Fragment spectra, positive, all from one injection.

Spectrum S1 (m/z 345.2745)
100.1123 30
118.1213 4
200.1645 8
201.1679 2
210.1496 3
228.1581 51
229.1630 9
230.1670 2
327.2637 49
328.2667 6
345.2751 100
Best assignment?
Fragment formulas: 327.2637 C18H35N2O3+, 228.1581 C12H22NO3+, 200.1645 C11H22NO2+, 118.1213 C6H16NO+, 100.1123 C6H14N+. Likely formula C18H36N2O4 ([M+H]+, ion C18H37N2O4+). Likely class: Fatty Acyls. Elutes at 3.8 min.
Chance of each structure for C18H36N2O4 [M+H]+: CCCCN(CCO)C(=O)CCCCC(=O)N(CCO)CCCC (in silico): 10%; bis[2-(diethylamino)ethyl] hexanedioate, CCN(CC)CCOC(=O)CCCCC(=O)OCCN(CC)CC: 4%; something else: 86%

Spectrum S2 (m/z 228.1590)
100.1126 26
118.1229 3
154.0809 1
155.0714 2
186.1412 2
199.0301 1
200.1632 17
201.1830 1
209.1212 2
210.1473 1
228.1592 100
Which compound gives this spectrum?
Fragments: 200.1632 C11H22NO2+, 118.1229 C6H16NO+, 100.1126 C6H14N+. Tentative composition C12H22NO3+. Elutes at 3.7 min.

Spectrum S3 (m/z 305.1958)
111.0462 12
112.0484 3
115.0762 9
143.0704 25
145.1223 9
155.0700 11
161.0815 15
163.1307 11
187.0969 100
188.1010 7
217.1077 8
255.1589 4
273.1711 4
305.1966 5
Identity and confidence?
Fragment formulas: 187.0969 C9H15O4+, 161.0815 C7H13O4+, 155.0700 C8H11O3+, 143.0704 C7H11O3+. Likely formula C15H28O6 ([M+H]+, ion C15H29O6+). Likely class: Fatty Acyls. Elutes at 5.0 min.

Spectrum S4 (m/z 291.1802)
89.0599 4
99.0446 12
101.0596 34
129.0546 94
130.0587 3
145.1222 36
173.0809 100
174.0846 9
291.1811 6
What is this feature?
Fragments: 173.0809 C8H13O4+, 145.1222 C8H17O2+, 129.0546 C6H9O3+. Likely formula C14H26O6 ([M+H]+, ion C14H27O6+). Elutes at 4.7 min.

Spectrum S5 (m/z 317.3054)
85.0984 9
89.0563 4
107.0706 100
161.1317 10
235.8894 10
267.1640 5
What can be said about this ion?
Likely formula C19H40O3 ([M+H]+, ion C19H41O3+). Elutes at 7.6 min.
Chance of each structure for C19H40O3 [M+H]+: 2-(2-pentadecoxyethoxy)ethanol, CCCCCCCCCCCCCCCOCCOCCO: 50%; 2-[2-(3,7,11-trimethyldodecoxy)ethoxy]ethanol, CC(C)CCCC(C)CCCC(C)CCOCCOCCO: 4%; something else: 46%

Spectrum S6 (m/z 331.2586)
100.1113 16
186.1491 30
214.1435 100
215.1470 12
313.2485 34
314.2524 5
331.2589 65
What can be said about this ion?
Fragments: 313.2485 C17H33N2O3+, 214.1435 C11H20NO3+, 186.1491 C10H20NO2+, 100.1113 C6H14N+. Likely formula C17H34N2O4 ([M+H]+, ion C17H35N2O4+). Elutes at 3.7 min.

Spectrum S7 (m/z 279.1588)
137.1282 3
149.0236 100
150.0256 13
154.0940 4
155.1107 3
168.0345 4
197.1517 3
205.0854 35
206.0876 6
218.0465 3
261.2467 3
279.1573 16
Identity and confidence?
Assigned ions: 205.0854 C12H13O3+, 149.0236 C8H5O3+. C16H22O4, seen as [M+H]+. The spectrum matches Dibutyl phthalate, CCCCOC(=O)c1ccccc1C(=O)OCCCC (MSI level 2). The spectrum does not separate it from Diisobutyl phthalate (CC(C)COC(=O)c1ccccc1C(=O)OCC(C)C). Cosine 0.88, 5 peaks. Elutes at 6.3 min.

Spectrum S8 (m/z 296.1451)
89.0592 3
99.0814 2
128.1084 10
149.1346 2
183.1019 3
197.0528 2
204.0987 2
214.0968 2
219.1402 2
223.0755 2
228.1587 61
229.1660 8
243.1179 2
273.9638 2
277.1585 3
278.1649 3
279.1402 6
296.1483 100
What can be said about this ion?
Likely formula C13H23NO5 ([M+Na]+, ion C13H23NNaO5+). Another ion of the same compound would help confirm this. Elutes at 4.0 min.

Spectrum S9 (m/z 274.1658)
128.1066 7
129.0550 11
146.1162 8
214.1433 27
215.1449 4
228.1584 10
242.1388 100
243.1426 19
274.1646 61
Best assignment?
Fragment formulas: 242.1388 C12H20NO4+, 214.1433 C11H20NO3+. Likely formula C13H23NO5 ([M+H]+, ion C13H24NO5+). Elutes at 4.0 min.

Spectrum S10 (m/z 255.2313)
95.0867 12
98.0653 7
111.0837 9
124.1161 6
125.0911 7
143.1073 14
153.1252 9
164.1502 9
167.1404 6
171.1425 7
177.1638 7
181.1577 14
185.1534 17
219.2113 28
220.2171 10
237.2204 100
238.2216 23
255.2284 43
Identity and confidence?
Fragment formulas: 237.2204 C16H29O+, 219.2113 C16H27+, 185.1534 C11H21O2+, 181.1577 C12H21O+. Composition C16H31O2+; not identified further. Elutes at 7.1 min.

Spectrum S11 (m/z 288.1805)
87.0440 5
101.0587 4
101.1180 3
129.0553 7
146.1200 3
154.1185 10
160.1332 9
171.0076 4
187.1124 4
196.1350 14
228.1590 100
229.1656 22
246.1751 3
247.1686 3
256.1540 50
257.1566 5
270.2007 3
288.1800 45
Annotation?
Assigned ions: 256.1540 C13H22NO4+, 228.1590 C12H22NO3+. Likely formula C14H25NO5 ([M+H]+, ion C14H26NO5+). Likely class: Fatty Acyls. Elutes at 4.2 min.

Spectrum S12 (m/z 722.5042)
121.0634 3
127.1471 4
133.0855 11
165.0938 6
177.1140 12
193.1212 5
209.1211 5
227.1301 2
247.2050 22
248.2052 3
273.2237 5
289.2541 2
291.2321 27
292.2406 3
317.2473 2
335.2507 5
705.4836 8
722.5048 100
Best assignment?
Fragment formulas: 291.2321 C19H31O2+, 247.2050 C17H27O+, 193.1212 C12H17O2+, 133.0855 C6H13O3+, 127.1471 C9H19+, 121.0634 C8H9O+. Composition C37H72NO12+; not identified further. Elutes at 6.4 min.

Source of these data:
Organism or sample type: Homo sapiens
Acquired on: maXis
Preparation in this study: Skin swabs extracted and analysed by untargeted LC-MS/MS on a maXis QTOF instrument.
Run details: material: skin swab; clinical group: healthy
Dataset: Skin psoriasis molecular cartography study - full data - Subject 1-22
Keywords: Skin, Psoriasis
Repository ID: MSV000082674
